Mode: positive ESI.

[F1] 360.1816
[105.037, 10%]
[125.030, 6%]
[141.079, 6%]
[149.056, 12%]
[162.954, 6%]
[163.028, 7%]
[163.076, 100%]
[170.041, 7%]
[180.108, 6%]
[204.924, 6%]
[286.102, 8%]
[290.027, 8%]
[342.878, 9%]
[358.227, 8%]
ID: The ion is C20H26NO5+. Eluted at 47 s.
Annotated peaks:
  163.076 C10H11O2+

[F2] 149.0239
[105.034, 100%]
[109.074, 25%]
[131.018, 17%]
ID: The ion is C8H5O3+. Eluted at 363 s.
Annotated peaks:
  105.034 C7H5O+ (CO2 lost)

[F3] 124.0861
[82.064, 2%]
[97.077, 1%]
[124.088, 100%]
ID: The ion is C6H10N3+. Eluted at 446 s.
Annotated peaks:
  124.088 C6H10N3+ (precursor)
  97.077 C5H9N2+ (HCN lost)
  82.064 C5H8N+ (CH2N2 lost)

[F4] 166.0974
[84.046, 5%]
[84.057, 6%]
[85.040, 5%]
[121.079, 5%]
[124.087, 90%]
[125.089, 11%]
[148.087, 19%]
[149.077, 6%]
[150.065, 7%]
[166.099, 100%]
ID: C8H12N3O+; most likely C8H11N3O as [M+H]+. No structure assigned. Eluted at 464 s.
Annotated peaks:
  166.099 C8H12N3O+ (precursor)
  148.087 C8H10N3+ (H2O lost)
  124.087 C6H10N3+ (C2H2O lost)
  85.040 C3H5N2O+ (C5H7N lost)
  84.057 C3H6N3+ (C5H6O lost)

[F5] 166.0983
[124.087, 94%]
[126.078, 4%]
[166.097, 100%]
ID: C8H12N3O+; most likely C8H11N3O as [M+H]+. No structure assigned. Likely class: Organonitrogen compounds. Eluted at 541 s.
Structure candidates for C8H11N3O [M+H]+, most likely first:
  8% N-(2,5-dimethylpyrimidin-4-yl)acetamide, CC(=O)Nc1nc(C)ncc1C (in silico)
  6% N-(2,6-dimethylpyrimidin-4-yl)acetamide, CC(=O)Nc1cc(C)nc(C)n1 (in silico)
  6% N-(4,6-dimethylpyrimidin-2-yl)acetamide, CC(=O)Nc1nc(C)cc(C)n1
  80% other
Annotated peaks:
  166.097 C8H12N3O+ (precursor)
  124.087 C6H10N3+ (C2H2O lost)

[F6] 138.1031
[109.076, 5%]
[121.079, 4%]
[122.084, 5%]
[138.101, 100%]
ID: C7H12N3+; most likely C7H11N3 as [M+H]+. No structure assigned. Eluted at 584 s.
Structure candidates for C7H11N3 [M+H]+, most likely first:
  30% (4,6-dimethylpyrimidin-2-yl)methanamine, Cc1cc(C)nc(CN)n1
  11% 4-(aminomethyl)-6-methylpyridin-2-amine, Cc1cc(CN)cc(N)n1
  6% N-(2-hydrazinylcyclohexa-1,3-dien-1-yl)methanimine, C=NC1=C(NN)C=CCC1
  53% other
Annotated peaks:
  138.101 C7H12N3+ (precursor)
  109.076 C6H9N2+ (CH3N lost)

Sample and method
Mass spectrometer: impact
This injection: run type: blank; method: C18 reverse phase, ESI positive, Maxis Impact HD
Data set: Malawi Legume Study
Keywords: Stool, metabolomics
Repository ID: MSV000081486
